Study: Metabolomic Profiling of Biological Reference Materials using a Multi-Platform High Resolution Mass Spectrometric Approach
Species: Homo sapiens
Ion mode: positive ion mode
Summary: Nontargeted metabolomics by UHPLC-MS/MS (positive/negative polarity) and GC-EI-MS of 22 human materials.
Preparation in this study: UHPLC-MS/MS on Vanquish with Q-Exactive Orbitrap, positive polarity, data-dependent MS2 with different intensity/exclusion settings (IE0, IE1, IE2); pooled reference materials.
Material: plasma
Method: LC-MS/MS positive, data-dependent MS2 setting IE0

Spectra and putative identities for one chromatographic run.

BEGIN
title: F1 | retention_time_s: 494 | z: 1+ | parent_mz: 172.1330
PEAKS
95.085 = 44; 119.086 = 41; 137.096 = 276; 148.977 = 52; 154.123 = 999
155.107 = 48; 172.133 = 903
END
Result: [M+H]+, C9H17NO2, NCC1(CC(=O)O)CCCCC1, gabapentin [level 2].
Assigned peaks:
  95.085: C7H11+ (loss of C2H7NO2)
  119.086: C9H11+ (loss of 2 H2O + NH3)
  137.096: C9H13O+ (loss of H2O + NH3)
  154.123: C9H16NO+ (loss of H2O)
  155.107: C9H15O2+ (loss of NH3)
  172.133: precursor

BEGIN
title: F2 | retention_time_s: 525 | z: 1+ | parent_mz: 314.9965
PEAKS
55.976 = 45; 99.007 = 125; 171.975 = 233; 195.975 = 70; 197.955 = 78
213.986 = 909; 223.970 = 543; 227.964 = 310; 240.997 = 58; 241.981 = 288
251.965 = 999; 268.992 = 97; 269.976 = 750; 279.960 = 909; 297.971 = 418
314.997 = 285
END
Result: Likely formula C11H11BrN2O4 ([M+H]+, ion C11H12BrN2O4+). (p = 0.98).
Structure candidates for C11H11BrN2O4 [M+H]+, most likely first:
  12% NC(CC(=O)c1ccc(Br)cc1NC=O)C(=O)O (in silico)
  3% NC(CC(=O)c1cc(Br)ccc1NC=O)C(=O)O (in silico)
  85% something else
Assigned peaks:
  99.007: C4H3O3+
  171.975: C6H7BrN+
  195.975: C8H7BrN+
  197.955: C7H5BrNO+
  213.986: C8H9BrNO+
  223.970: C9H7BrNO+ (loss of C2H5NO3)
  227.964: C8H7BrNO2+ (loss of C3H5NO2)
  240.997: C9H10BrN2O+ (loss of C2H2O3)
  241.981: C9H9BrNO2+ (loss of C2H3NO2)
  251.965: C10H7BrNO2+ (loss of CH5NO2)
  268.992: C10H10BrN2O2+ (loss of CH2O2)
  269.976: C10H9BrNO3+ (loss of CH3NO)
  279.960: C11H7BrNO3+ (loss of H2O + NH3)
  297.971: C11H9BrNO4+ (loss of NH3)
  314.997: precursor

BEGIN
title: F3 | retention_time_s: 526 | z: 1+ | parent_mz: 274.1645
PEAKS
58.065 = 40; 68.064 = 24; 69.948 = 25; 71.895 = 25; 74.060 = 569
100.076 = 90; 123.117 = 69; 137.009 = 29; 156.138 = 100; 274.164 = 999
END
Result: Likely formula C13H23NO5 ([M+H]+, ion C13H24NO5+). (p = 0.98).
Structure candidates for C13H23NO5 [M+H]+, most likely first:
  42% CC1(C)CC(OC(=O)CCC(=O)O)CC(C)(C)N1O
  17% CC(C(=O)O)C(=O)OC1CC(C)(C)N(O)C(C)(C)C1
  6% CC1(C)CCC(OC(=O)CCC(=O)O)C(C)(C)N1O
  5% 1-O-ethyl 2-O-(1-hydroxy-2,2,6,6-tetramethylpiperidin-4-yl), CCOC(=O)C(=O)OC1CC(C)(C)N(O)C(C)(C)C1
  5% CC1(C)C(O)CCN(OC(=O)CCC(=O)O)C1(C)C
  25% something else
Assigned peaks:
  58.065: C3H8N+
  74.060: C3H8NO+
  100.076: C5H10NO+
  123.117: C9H15+
  156.138: C9H18NO+
  274.164: precursor

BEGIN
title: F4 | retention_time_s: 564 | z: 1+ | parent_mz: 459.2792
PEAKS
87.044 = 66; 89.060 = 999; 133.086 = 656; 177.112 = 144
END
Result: Composition C20H43O11+; not identified further. Likely class: Organooxygen compounds. (p = 0.99).
Assigned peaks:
  87.044: C4H7O2+
  89.060: C4H9O2+
  133.086: C6H13O3+
  177.112: C8H17O4+

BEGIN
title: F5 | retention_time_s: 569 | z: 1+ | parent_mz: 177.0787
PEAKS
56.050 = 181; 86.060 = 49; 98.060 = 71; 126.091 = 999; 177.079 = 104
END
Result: Composition C7H14ClN2O+; not identified further. May be an in-source fragment. (p = 0.94).
Assigned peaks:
  56.050: C3H6N+
  86.060: C4H8NO+ (loss of C3H6ClN)
  98.060: C5H8NO+ (loss of C2H6ClN)
  126.091: C7H12NO+ (loss of H2ClN)
  177.079: precursor

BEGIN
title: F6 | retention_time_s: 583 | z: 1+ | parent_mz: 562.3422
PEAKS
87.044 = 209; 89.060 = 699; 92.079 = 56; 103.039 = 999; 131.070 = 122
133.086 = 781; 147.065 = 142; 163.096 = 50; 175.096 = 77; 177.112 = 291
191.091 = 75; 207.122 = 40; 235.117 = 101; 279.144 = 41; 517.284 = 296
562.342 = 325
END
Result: Likely formula C24H48O13 ([M+NH4]+, ion C24H52NO13+). (p = 0.99).
Structure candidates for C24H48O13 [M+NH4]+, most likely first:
  19% CCOC(=O)COCCOCCOCCOCCOCCOCCOCCOCCOCCOCCO (in silico)
  3% COC(=O)CCOCCOCCOCCOCCOCCOCCOCCOCCOCCOCCO
  78% something else
Assigned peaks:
  87.044: C4H7O2+
  89.060: C4H9O2+
  103.039: C4H7O3+
  131.070: C6H11O3+
  133.086: C6H13O3+
  147.065: C6H11O4+
  163.096: C7H15O4+
  175.096: C8H15O4+
  177.112: C8H17O4+
  191.091: C8H15O5+
  207.122: C9H19O5+
  235.117: C10H19O6+
  279.144: C12H23O7+
  517.284: C22H45O13+ (loss of C2H7N)
  562.342: precursor

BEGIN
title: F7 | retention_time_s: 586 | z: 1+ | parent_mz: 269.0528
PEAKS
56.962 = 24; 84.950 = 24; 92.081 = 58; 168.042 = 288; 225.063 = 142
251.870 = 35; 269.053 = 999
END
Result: Likely formula C12H10N2O4 ([M+Na]+, ion C12H10N2NaO4+). (p = 0.94).
Assigned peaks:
  168.042: C9H7NNaO+
  225.063: C11H10N2NaO2+ (loss of CO2)
  269.053: precursor

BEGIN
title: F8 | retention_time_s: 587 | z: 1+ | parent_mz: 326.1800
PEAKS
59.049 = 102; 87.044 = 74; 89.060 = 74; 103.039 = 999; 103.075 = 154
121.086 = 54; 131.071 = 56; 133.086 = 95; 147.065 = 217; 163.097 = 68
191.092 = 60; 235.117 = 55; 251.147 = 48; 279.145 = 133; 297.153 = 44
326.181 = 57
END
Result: C13H28NO8+ fits the precursor and fragments; [M+NH4]+ of C13H24O8. Structure not assigned.
Assigned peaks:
  59.049: C3H7O+
  87.044: C4H7O2+
  89.060: C4H9O2+
  103.039: C4H7O3+
  103.075: C5H11O2+
  121.086: C5H13O3+
  131.071: C6H11O3+
  133.086: C6H13O3+
  147.065: C6H11O4+
  163.097: C7H15O4+
  191.092: C8H15O5+
  235.117: C10H19O6+ (loss of C3H9NO2)
  326.181: precursor

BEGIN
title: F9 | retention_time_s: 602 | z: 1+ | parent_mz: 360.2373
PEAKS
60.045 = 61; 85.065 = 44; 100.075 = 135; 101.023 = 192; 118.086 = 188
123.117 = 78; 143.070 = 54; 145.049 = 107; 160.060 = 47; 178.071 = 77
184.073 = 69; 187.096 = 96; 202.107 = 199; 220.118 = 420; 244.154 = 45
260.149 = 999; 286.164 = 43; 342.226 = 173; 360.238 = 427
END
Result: Likely formula C18H33NO6 ([M+H]+, ion C18H34NO6+). (p = 0.70).
Assigned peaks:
  60.045: C2H6NO+
  85.065: C5H9O+
  100.075: C5H10NO+
  101.023: C4H5O3+
  118.086: C5H12NO2+
  123.117: C9H15+
  143.070: C7H11O3+
  145.049: C6H9O4+
  160.060: C6H10NO4+
  178.071: C6H12NO5+
  187.096: C9H15O4+
  202.107: C9H16NO4+
  220.118: C9H18NO5+
  244.154: C12H22NO4+
  260.149: C12H22NO5+
  286.164: C14H24NO5+ (loss of C4H10O)
  360.238: precursor

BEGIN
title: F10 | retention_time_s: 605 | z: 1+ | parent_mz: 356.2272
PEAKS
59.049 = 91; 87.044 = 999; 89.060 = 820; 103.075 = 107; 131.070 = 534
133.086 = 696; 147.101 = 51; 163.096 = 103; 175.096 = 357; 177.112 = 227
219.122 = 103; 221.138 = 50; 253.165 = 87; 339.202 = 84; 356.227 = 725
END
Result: Likely formula C15H30O8 ([M+NH4]+, ion C15H34NO8+). (p = 0.92).
Structure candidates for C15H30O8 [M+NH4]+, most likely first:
  40% COCCOCCOCCOCCOCCOCCC(=O)OC
  4% COCCOCCOCCOCCOCCOCCOCC=O
  56% something else
Assigned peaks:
  59.049: C3H7O+
  87.044: C4H7O2+
  89.060: C4H9O2+
  103.075: C5H11O2+
  131.070: C6H11O3+
  133.086: C6H13O3+
  147.101: C7H15O3+
  163.096: C7H15O4+
  175.096: C8H15O4+
  177.112: C8H17O4+
  221.138: C10H21O5+
  253.165: C11H25O6+
  339.202: C15H31O8+ (loss of NH3)
  356.227: precursor

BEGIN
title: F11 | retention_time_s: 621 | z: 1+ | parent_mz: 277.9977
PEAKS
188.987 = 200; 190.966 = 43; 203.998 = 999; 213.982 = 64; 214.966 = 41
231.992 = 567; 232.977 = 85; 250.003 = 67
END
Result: Likely formula C10H9Cl2NO4 ([M+H]+, ion C10H10Cl2NO4+). (p = 0.94).
Structure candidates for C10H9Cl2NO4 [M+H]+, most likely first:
  21% O=CNC(Cc1cc(Cl)c(O)c(Cl)c1)C(=O)O (in silico)
  79% something else
Assigned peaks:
  188.987: C8H7Cl2O+ (loss of C2H3NO3)
  190.966: C7H5Cl2O2+ (loss of C3H5NO2)
  203.998: C8H8Cl2NO+ (loss of C2H2O3)
  213.982: C9H6Cl2NO+ (loss of CH2O2 + H2O)
  214.966: C9H5Cl2O2+ (loss of CH5NO2)
  231.992: C9H8Cl2NO2+ (loss of CH2O2)
  232.977: C9H7Cl2O3+ (loss of CH3NO)
  250.003: C9H10Cl2NO3+ (loss of CO)

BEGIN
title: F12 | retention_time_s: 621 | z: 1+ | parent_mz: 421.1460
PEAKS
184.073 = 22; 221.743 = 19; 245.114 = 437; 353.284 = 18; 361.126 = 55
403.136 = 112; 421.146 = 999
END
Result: Composition C19H26NaO9+; not identified further. (p = 0.90).
Assigned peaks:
  245.114: C13H18NaO3+
  361.126: C17H22NaO7+ (loss of C2H4O2)
  403.136: C19H24NaO8+ (loss of H2O)
  421.146: precursor

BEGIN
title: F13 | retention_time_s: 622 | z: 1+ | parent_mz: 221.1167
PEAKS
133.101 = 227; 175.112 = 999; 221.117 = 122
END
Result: Likely formula C13H16O3 ([M+H]+, ion C13H17O3+). (p = 0.98).
Structure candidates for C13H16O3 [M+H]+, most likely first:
  15% 2-(3-acetyl-2,4,6-trimethylphenyl)acetic acid, CC(=O)c1c(C)cc(C)c(CC(=O)O)c1C
  85% something else
Assigned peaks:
  133.101: C10H13+ (loss of C3H4O3)
  175.112: C12H15O+ (loss of CH2O2)
  221.117: precursor

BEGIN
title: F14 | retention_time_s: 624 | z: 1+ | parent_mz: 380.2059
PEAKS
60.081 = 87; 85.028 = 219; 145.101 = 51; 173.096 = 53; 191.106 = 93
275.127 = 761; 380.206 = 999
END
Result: Composition C20H30NO6+; not identified further. Likely class: Fatty Acyls. (p = 1.00).
Assigned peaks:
  60.081: C3H10N+
  85.028: C4H5O2+
  145.101: C11H13+
  173.096: C12H13O+
  191.106: C12H15O2+
  275.127: C16H19O4+
  380.206: precursor

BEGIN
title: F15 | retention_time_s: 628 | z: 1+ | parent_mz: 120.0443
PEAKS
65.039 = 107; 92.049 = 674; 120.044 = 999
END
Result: Composition C7H6NO+; not identified further. (p = 1.00).
Assigned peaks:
  65.039: C5H5+ (loss of C2HNO)
  92.049: C6H6N+ (loss of CO)
  120.044: precursor

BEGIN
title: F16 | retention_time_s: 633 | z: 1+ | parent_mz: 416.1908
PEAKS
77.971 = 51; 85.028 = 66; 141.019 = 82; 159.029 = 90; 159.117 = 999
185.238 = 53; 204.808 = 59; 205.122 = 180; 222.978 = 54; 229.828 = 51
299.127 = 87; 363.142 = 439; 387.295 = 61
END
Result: Likely formula C19H26O9 ([M+NH4]+, ion C19H30NO9+). (p = 0.94).
Assigned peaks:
  85.028: C4H5O2+
  141.019: C6H5O4+
  159.029: C6H7O5+
  159.117: C12H15+
  205.122: C13H17O2+
  299.127: C18H19O4+
  363.142: C19H23O7+ (loss of 2 H2O + NH3)

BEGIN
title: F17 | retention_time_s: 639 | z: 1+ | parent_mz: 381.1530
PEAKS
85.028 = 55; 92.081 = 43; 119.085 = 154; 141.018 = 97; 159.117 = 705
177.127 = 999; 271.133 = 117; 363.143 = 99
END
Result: Composition C19H25O8+; not identified further. (p = 1.00).
Assigned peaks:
  85.028: C4H5O2+
  119.085: C9H11+
  141.018: C6H5O4+
  159.117: C12H15+
  177.127: C12H17O+
  271.133: C17H19O3+
  363.143: C19H23O7+ (loss of H2O)

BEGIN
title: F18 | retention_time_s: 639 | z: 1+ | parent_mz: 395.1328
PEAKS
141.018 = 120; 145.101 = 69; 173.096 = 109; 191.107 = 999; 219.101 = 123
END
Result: Composition C19H23O9+; not identified further. (p = 0.92).
Assigned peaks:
  141.018: C6H5O4+
  145.101: C11H13+
  173.096: C12H13O+
  191.107: C12H15O2+
  219.101: C13H15O3+
